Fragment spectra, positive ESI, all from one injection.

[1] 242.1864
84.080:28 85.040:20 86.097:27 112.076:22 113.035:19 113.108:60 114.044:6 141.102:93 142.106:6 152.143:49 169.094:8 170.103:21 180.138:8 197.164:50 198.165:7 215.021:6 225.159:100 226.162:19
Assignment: C12H24N3O2+; most likely C12H23N3O2 as [M+H]+. No structure assigned. Class: Carboxylic acids and derivatives. Estimated probability 0.85. tR 0.7 min.
Peak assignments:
  225.159: C12H21N2O2+ (loss of NH3)
  197.164: C11H21N2O+ (loss of CH3NO)
  180.138: C11H18NO+ (loss of CH6N2O)
  152.143: C10H18N+ (loss of C2H6N2O2)
  141.102: C7H13N2O+
  113.108: C6H13N2+
  113.035: C4H5N2O2+
  112.076: C6H10NO+
  86.097: C5H12N+
  85.040: C3H5N2O+
  84.080: C5H10N+
Candidates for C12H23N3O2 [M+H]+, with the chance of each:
  3-(4-aminobutyl)-6-(2-methylpropyl)piperazine-2,5-dione, CC(C)CC1NC(=O)C(CCCCN)NC1=O 0.27
  3-(4-aminobutyl)-6-[(2S)-butan-2-yl]piperazine-2,5-dione, CCC(C)C1NC(=O)C(CCCCN)NC1=O (in silico) 0.08
  other 0.65

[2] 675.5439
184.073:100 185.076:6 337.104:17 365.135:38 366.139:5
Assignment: Lipid: SM 32:1;O2 (C37H75N2O6P, [M+H]+). Sum composition; the individual chains are not resolved. tR 9.3 min.
Peak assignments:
  184.073: C5H15NO4P+

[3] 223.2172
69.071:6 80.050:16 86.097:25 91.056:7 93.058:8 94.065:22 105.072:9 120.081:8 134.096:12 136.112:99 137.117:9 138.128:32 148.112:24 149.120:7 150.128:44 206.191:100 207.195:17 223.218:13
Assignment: C14H27N2+; most likely C14H26N2 as [M+H]+. No structure assigned. Estimated probability 0.84. tR 4.7 min.
Peak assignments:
  223.218: C14H27N2+ (precursor)
  206.191: C14H24N+ (loss of NH3)
  150.128: C10H16N+ (loss of C4H11N)
  138.128: C9H16N+ (loss of C5H11N)
  136.112: C9H14N+ (loss of C5H13N)
  120.081: C8H10N+
  94.065: C6H8N+
  91.056: C7H7+
  86.097: C5H12N+
  80.050: C5H6N+
  69.071: C5H9+

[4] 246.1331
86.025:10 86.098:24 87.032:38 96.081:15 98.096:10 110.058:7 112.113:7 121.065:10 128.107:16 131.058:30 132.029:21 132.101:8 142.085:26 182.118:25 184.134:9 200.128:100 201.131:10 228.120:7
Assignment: C11H20NO5+; most likely C11H19NO5 as [M+H]+. No structure assigned. Class: Carboxylic acids and derivatives. Estimated probability 0.95. tR 0.4 min.
Peak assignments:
  200.128: C10H18NO3+ (loss of CH2O2)
  184.134: C10H18NO2+ (loss of CH2O3)
  182.118: C10H16NO2+ (loss of CH2O2 + H2O)
  132.101: C6H14NO2+
  132.029: C4H6NO4+
  128.107: C7H14NO+
  121.065: C8H9O+
  112.113: C7H14N+
  98.096: C6H12N+
  96.081: C6H10N+
  86.098: C5H12N+
  86.025: C3H4NO2+
Candidates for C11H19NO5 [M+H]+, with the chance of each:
  CC(=O)CC(NC(CC(C)C)C(=O)O)C(=O)O (in silico) 0.14
  other 0.86

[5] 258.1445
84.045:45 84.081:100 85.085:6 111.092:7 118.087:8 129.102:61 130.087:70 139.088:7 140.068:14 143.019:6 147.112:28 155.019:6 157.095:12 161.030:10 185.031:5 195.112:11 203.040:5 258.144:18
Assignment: The ion is C11H20N3O4+. Class: Carboxylic acids and derivatives. Estimated probability 1.00. tR 0.3 min.
Peak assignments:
  258.144: C11H20N3O4+ (precursor)
  195.112: C10H15N2O2+ (loss of CH5NO2)
  147.112: C6H15N2O2+
  139.088: C7H11N2O+
  130.087: C6H12NO2+
  129.102: C6H13N2O+
  118.087: C5H12NO2+
  111.092: C6H11N2+
  84.081: C5H10N+
  84.045: C4H6NO+

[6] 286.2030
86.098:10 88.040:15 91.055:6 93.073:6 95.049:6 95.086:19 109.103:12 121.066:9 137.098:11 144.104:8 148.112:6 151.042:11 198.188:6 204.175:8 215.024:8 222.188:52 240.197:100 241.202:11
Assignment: The ion is C15H28NO4+. Class: Carboxylic acids and derivatives. Estimated probability 0.98. tR 3.3 min.
Peak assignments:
  240.197: C14H26NO2+ (loss of CH2O2)
  222.188: C14H24NO+ (loss of CH2O2 + H2O)
  204.175: C14H22N+ (loss of CH6O4)
  148.112: C10H14N+
  144.104: C7H14NO2+
  121.066: C8H9O+
  109.103: C8H13+
  95.086: C7H11+
  95.049: C6H7O+
  91.055: C7H7+
  88.040: C3H6NO2+
  86.098: C5H12N+

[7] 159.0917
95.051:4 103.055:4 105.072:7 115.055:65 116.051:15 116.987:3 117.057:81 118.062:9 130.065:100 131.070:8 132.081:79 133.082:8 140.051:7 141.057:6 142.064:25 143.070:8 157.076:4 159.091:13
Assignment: C10H11N2+; most likely C10H10N2 as [M+H]+. No structure assigned. Class: Indoles and derivatives. Estimated probability 0.94. tR 1.0 min.
Peak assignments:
  159.091: C10H11N2+ (precursor)
  142.064: C10H8N+ (loss of NH3)
  132.081: C9H10N+ (loss of HCN)
  130.065: C9H8N+ (loss of CH3N)
  115.055: C9H7+ (loss of CH4N2)
  105.072: C8H9+ (loss of C2H2N2)
  103.055: C8H7+ (loss of C2H4N2)
Candidates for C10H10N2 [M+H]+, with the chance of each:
  1,2,3,4-tetrahydropyrrolo[2,3-b]indole, c1ccc2c3c([nH]c2c1)NCC3 0.39
  3-(aziridin-2-yl)-1H-indole, c1ccc2c(C3CN3)c[nH]c2c1 0.10
  2-(1H-indol-3-yl)ethanimine, N=CCc1c[nH]c2ccccc12 0.06
  other 0.45

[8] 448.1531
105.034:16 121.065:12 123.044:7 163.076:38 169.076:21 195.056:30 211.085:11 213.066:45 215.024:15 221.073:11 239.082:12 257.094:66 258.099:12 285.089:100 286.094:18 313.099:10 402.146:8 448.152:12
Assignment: C24H22N3O6+; most likely C24H21N3O6 as [M+H]+. No structure assigned. Estimated probability 0.95. tR 4.5 min.
Peak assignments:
  448.152: C24H22N3O6+ (precursor)
  402.146: C23H20N3O4+ (loss of CH2O2)
  313.099: C20H13N2O2+
  257.094: C14H13N2O3+
  239.082: C14H11N2O2+
  221.073: C14H9N2O+
  213.066: C12H9N2O2+
  211.085: C13H11N2O+
  195.056: C12H7N2O+
  169.076: C11H9N2+
  163.076: C10H11O2+
  123.044: C7H7O2+
  121.065: C8H9O+
  105.034: C7H5O+

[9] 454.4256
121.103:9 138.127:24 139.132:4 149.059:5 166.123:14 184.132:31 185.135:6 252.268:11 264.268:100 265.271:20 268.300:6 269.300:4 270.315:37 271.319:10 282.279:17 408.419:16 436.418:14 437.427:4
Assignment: [M+H]+ of Cer 28:1;O2, C28H55NO3 (rule-based lipid annotation). tR 9.2 min.
Peak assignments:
  436.418: C28H54NO2+ (loss of H2O)
  408.419: C27H54NO+ (loss of CH2O2)
  282.279: C18H36NO+
  270.315: C18H40N+
  268.300: C18H38N+
  264.268: C18H34N+
  252.268: C17H34N+
  184.132: C10H18NO2+
  166.123: C10H16NO+
  138.127: C9H16N+
  121.103: C9H13+

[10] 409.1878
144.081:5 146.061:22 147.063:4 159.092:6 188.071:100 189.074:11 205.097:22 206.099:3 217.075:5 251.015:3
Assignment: The ion is C22H25N4O4+. Class: Indoles and derivatives. Estimated probability 0.99. tR 1.0 min.
Peak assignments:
  205.097: C11H13N2O2+
  188.071: C11H10NO2+
  159.092: C10H11N2+
  146.061: C9H8NO+
  144.081: C10H10N+
Candidates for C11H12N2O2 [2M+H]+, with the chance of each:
  Tryptophan, NC(Cc1c[nH]c2ccccc12)C(=O)O 0.30
  other 0.70

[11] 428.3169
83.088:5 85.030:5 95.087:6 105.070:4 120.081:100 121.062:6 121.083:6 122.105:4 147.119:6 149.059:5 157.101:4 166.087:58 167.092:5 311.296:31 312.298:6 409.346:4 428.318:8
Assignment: [M+H]+ of C27H41NO3. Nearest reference: FA 18:2 amide of phenylalanine; the fit is partial. Class: N-acyl amide. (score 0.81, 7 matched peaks). tR 8.1 min.
Peak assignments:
  428.318: C27H42NO3+ (precursor)
  166.087: C9H12NO2+
  149.059: C9H9O2+
  120.081: C8H10N+
  105.070: C8H9+
  95.087: C7H11+
  85.030: C4H5O2+

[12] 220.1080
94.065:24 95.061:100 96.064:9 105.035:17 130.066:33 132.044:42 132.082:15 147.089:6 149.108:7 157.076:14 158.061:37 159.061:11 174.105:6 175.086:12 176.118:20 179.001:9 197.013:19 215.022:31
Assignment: C11H14N3O2+; most likely C11H13N3O2 as [M+H]+. No structure assigned. Estimated probability 0.97. tR 0.6 min.
Peak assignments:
  176.118: C10H14N3+ (loss of CO2)
  175.086: C10H11N2O+ (loss of CH3NO)
  158.061: C10H8NO+ (loss of CH6N2O)
  157.076: C10H9N2+ (loss of CH5NO2)
  149.108: C9H13N2+ (loss of C2HNO2)
  132.082: C9H10N+ (loss of C2H4N2O2)
  132.044: C8H6NO+ (loss of C3H8N2O)
  130.066: C9H8N+ (loss of C2H6N2O2)
  105.035: C7H5O+
  95.061: C5H7N2+
  94.065: C6H8N+

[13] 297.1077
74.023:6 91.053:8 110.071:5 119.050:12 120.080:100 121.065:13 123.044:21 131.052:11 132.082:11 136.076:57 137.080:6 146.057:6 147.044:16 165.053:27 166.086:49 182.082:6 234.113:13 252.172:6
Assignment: C13H17N2O6+; most likely C13H16N2O6 as [M+H]+. No structure assigned. Estimated probability 0.91. tR 0.5 min.
Peak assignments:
  182.082: C9H12NO3+
  166.086: C9H12NO2+
  165.053: C9H9O3+
  147.044: C9H7O2+
  136.076: C8H10NO+
  132.082: C9H10N+
  123.044: C7H7O2+
  121.065: C8H9O+
  120.080: C8H10N+
  119.050: C8H7O+
  91.053: C7H7+
  74.023: C2H4NO2+
Candidates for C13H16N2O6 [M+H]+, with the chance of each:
  NC(CC(=O)NC(Cc1ccc(O)cc1)C(=O)O)C(=O)O 0.06
  Aspartyltyrosine, NC(CC(=O)O)C(=O)NC(Cc1ccc(O)cc1)C(=O)O 0.06
  other 0.88

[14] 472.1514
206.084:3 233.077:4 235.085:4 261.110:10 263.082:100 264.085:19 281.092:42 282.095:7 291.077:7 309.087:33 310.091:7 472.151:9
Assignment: C26H22N3O6+; most likely C26H21N3O6 as [M+H]+. No structure assigned. Estimated probability 0.91. tR 4.8 min.
Peak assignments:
  472.151: C26H22N3O6+ (precursor)
  309.087: C17H13N2O4+
  291.077: C17H11N2O3+
  281.092: C16H13N2O3+
  263.082: C16H11N2O2+
  233.077: C8H13N2O6+
Candidates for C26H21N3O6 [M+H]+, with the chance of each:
  O=C(NC(Cc1ccc(O)cc1)C(=O)O)c1cc2c([nH]c3ccccc32)c(-c2ccc(CO)o2)n1 (in silico) 0.21
  other 0.79

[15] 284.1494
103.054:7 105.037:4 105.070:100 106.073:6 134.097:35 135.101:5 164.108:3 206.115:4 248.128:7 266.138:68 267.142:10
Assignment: C14H22NO5+; most likely C14H21NO5 as [M+H]+. No structure assigned. Estimated probability 0.97. tR 0.8 min.
Peak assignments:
  266.138: C14H20NO4+ (loss of H2O)
  248.128: C14H18NO3+ (loss of 2 H2O)
  134.097: C9H12N+
  105.070: C8H9+
  103.054: C8H7+
Candidates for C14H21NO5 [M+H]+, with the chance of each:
  3,4,5,6-tetrahydroxy-2-(2-phenylethylamino)hexanal, O=CC(NCCc1ccccc1)C(O)C(O)C(O)CO 0.14
  OCC1OC(O)(CNCCc2ccccc2)C(O)C1O (in silico) 0.05
  OC1COC(O)(CNCCc2ccccc2)C(O)C1O (in silico) 0.05
  OCC1(O)OC(CNCCc2ccccc2)C(O)C1O 0.03
  other 0.73

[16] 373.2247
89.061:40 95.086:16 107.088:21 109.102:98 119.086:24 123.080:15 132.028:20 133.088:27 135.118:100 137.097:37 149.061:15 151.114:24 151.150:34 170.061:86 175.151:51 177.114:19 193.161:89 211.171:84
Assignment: C19H33O7+; most likely C19H32O7 as [M+H]+. No structure assigned. Class: Fatty Acyls. Estimated probability 0.91. tR 3.6 min.
Peak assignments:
  211.171: C13H23O2+
  151.150: C11H19+
  151.114: C10H15O+
  149.061: C9H9O2+
  137.097: C9H13O+
  135.118: C10H15+
  123.080: C8H11O+
  119.086: C9H11+
  109.102: C8H13+
  95.086: C7H11+
  89.061: C4H9O2+

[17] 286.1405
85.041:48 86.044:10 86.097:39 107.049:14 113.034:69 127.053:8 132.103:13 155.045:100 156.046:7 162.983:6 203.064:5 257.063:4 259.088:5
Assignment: C12H20N3O5+; most likely C12H19N3O5 as [M+H]+. No structure assigned. Class: Carboxylic acids and derivatives. Estimated probability 0.95. tR 1.5 min.
Peak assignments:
  155.045: C6H7N2O3+
  132.103: C6H14NO2+
  113.034: C4H5N2O2+
  107.049: C7H7O+
  86.097: C5H12N+
  85.041: C3H5N2O+
Candidates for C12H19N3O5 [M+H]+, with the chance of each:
  CC(C)CC(NC(=O)CCN1CC(O)=NC1=O)C(=O)O (in silico) 0.11
  other 0.89

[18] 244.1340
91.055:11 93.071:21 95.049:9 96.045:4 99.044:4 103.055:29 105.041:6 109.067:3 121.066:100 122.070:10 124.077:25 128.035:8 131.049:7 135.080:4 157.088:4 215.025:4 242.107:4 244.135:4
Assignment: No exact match. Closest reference: FA 8:2;O amide of tyramine ([M+H-H2O]+ 258.1489), shifted by -14.0157 (-CH2). Ion formula C15H18NO2+. The formula is firmer than the structure. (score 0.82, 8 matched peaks). tR 2.5 min.
Peak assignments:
  244.135: C15H18NO2+ (precursor)
  124.077: C7H10NO+
  121.066: C8H9O+
  103.055: C8H7+
  99.044: C5H7O2+
  95.049: C6H7O+
  93.071: C7H9+
  91.055: C7H7+

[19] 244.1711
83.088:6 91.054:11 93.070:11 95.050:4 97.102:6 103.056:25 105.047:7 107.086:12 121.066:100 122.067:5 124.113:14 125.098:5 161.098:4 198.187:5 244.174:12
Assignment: The ion is C16H22NO+. Class: Phenols. Estimated probability 0.99. tR 3.4 min.
Peak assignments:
  161.098: C11H13O+ (loss of C5H9N)
  125.098: C8H13O+
  124.113: C8H14N+
  121.066: C8H9O+
  107.086: C8H11+
  103.056: C8H7+
  97.102: C7H13+
  95.050: C6H7O+
  93.070: C7H9+
  91.054: C7H7+

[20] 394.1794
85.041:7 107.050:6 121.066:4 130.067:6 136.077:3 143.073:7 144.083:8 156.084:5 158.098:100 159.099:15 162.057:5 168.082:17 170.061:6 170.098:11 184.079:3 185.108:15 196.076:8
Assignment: C22H24N3O4+; most likely C22H23N3O4 as [M+H]+. No structure assigned. Estimated probability 0.95. tR 3.3 min.
Peak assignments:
  196.076: C13H10NO+
  185.108: C12H13N2+
  170.098: C12H12N+
  170.061: C11H8NO+
  168.082: C12H10N+
  158.098: C11H12N+
  121.066: C8H9O+
  107.050: C7H7O+
  85.041: C3H5N2O+
Candidates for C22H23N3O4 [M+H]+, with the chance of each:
  CC1NC(C(=O)NC(Cc2ccc(O)cc2)C(=O)O)Cc2c1[nH]c1ccccc21 (in silico) 0.15
  other 0.85

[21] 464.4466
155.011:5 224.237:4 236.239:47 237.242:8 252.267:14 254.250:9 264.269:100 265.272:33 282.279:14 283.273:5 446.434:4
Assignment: Cer 30:1;O2, C30H59NO3, [M+H-H2O]+; ceramide by its class-specific fragments. Sum composition; the individual chains are not resolved. tR 9.7 min.
Peak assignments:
  446.434: C30H56NO+ (loss of H2O)
  282.279: C18H36NO+
  264.269: C18H34N+
  254.250: C16H32NO+
  252.267: C17H34N+
  236.239: C16H30N+

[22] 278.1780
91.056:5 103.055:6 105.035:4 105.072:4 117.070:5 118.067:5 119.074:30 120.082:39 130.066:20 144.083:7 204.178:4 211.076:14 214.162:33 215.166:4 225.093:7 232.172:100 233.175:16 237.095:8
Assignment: C16H24NO3+; most likely C16H23NO3 as [M+H]+. No structure assigned. Class: Carboxylic acids and derivatives. Estimated probability 0.95. tR 3.9 min.
Peak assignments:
  232.172: C15H22NO+ (loss of CH2O2)
  130.066: C9H8N+
  120.082: C8H10N+
  118.067: C8H8N+
  117.070: C9H9+
  105.035: C7H5O+
  103.055: C8H7+
  91.056: C7H7+
Candidates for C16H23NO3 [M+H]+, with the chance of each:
  CCCCCC(=O)CNC(Cc1ccccc1)C(=O)O (in silico) 0.18
  other 0.82

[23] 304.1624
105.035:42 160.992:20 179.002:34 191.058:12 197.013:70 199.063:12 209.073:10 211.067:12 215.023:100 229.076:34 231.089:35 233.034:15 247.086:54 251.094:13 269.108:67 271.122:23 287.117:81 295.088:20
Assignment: No confident match or formula. tR 4.7 min.

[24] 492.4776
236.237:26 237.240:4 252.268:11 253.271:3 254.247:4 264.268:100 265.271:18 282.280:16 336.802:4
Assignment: Fragments are those of a ceramide. Mass fits Cer 18:1;O2/14:0, C32H63NO3, as [M+H-H2O]+. Double-bond positions are not determined. tR 10.3 min.
Peak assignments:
  282.280: C18H36NO+
  264.268: C18H34N+
  252.268: C17H34N+
  236.237: C16H30N+

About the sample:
Sample origin: Homo sapiens
MS platform: maXis
Preparation in this study: Samples extracted with ethanol; C18 reversed-phase UPLC on a Bruker maXis Impact QTOF, positive polarity LC-MS/MS.
Method: C18 RP-UPLC maXis Impact positive mode
Material: feces
Clinical group: healthy late preterm infant
Accession: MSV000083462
